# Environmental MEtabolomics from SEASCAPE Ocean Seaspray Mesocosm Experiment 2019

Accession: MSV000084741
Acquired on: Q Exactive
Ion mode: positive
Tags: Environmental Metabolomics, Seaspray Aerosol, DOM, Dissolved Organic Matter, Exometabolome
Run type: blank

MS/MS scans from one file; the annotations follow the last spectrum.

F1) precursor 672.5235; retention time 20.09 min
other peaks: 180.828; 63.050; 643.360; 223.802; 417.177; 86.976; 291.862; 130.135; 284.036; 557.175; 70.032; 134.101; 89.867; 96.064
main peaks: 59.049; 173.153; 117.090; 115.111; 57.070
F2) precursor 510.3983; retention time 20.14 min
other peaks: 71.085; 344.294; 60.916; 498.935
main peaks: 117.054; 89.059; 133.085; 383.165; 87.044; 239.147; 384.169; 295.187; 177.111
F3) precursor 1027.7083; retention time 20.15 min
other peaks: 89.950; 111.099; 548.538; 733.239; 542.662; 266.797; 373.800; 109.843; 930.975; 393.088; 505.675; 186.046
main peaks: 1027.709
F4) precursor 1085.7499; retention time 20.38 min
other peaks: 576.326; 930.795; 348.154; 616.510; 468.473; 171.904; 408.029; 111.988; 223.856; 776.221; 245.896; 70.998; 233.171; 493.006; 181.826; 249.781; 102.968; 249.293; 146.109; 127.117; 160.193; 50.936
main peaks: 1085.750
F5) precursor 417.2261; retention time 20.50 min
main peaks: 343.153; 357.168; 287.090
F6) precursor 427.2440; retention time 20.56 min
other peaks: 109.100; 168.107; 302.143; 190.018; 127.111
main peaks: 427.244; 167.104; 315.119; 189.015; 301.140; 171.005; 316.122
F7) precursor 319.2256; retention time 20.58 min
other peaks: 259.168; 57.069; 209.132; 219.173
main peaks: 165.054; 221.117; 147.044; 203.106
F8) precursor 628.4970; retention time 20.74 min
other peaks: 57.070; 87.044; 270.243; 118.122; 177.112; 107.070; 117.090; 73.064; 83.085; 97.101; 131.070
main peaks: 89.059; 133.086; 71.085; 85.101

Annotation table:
F1 (672.5235): Likely formula C34H70O11 ([M+NH4]+, ion C34H74NO11+). Estimated probability 0.92.
Structure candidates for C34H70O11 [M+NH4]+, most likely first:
CCCCOC(C)COC(C)COC(C)COC(C)COC(C)COC(C)COC(C)COC(C)COC(C)COC(C)CO: 20%
CCCCOCC(C)OCC(C)OCC(C)OCC(C)OCC(C)OCC(C)OCC(C)OCC(C)OCC(C)OCC(C)O (in silico): 18%
none of these: 62%
Assigned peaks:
173.153 = C10H21O2+
117.090 = C6H13O2+
115.111 = C7H15O+
59.049 = C3H7O+
57.070 = C4H9+
F2 (510.3983): Likely formula C26H52O8 ([M+NH4]+, ion C26H56NO8+). Estimated probability 0.96.
Structure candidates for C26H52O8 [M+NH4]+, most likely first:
CCCCCCCCCCCCCOCCOCCOCCOCCOCCOCC(=O)OC: 49%
CCCCCCCCCCCCOCCOCCOCCOCCOCCOCCC(=O)OC: 13%
CCCCCCCCCCCCCOCCOCCOCCOCCOCCOCCC(=O)O: 5%
none of these: 33%
Assigned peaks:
177.111 = C8H17O4+
133.085 = C6H13O3+
117.054 = C5H9O3+
89.059 = C4H9O2+
87.044 = C4H7O2+
71.085 = C5H11+
F3 (1027.7083): No annotation.
F4 (1085.7499): Not annotated.
F5 (417.2261): Ion formula C24H33O6+; adduct and structure open. Estimated probability 0.99.
Assigned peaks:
357.168 = C21H25O5+ loss of C3H8O
343.153 = C20H23O5+ loss of C4H10O
287.090 = C16H15O5+ loss of C8H18O
F6 (427.2440): Likely formula C24H36O5 ([M+Na]+, ion C24H36NaO5+).
Structure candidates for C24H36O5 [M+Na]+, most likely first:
CCCCC(CC)COC(=O)c1ccccc1C(=O)OCC(CC)CCC(C)=O (in silico): 8%
2-O-octanoyl 1-O-octyl benzene-1,2-dicarboxylate, CCCCCCCCOC(=O)c1ccccc1C(=O)OC(=O)CCCCCCC: 5%
none of these: 87%
Assigned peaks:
427.244 = C24H36NaO5+ (precursor)
315.119 = C16H20NaO5+ loss of C8H16
301.140 = C16H22NaO4+ loss of C8H14O
189.015 = C8H6NaO4+
167.104 = C8H16NaO2+
109.100 = C8H13+
F7 (319.2256): Ion formula C20H31O3+; adduct and structure open. Class: Cinnamic acids and derivatives.
Assigned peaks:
259.168 = C17H23O2+ loss of C3H8O
221.117 = C13H17O3+ loss of C7H14
203.106 = C13H15O2+ loss of C7H16O
165.054 = C9H9O3+ loss of C11H22
147.044 = C9H7O2+ loss of C11H24O
57.069 = C4H9+
F8 (628.4970): Ion formula C32H70NO10+; adduct and structure open. Class: Organooxygen compounds. Estimated probability 0.99.
Assigned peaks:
177.112 = C8H17O4+
133.086 = C6H13O3+
117.090 = C6H13O2+
107.070 = C4H11O3+
89.059 = C4H9O2+
87.044 = C4H7O2+
85.101 = C6H13+
83.085 = C6H11+
73.064 = C4H9O+
71.085 = C5H11+
57.070 = C4H9+
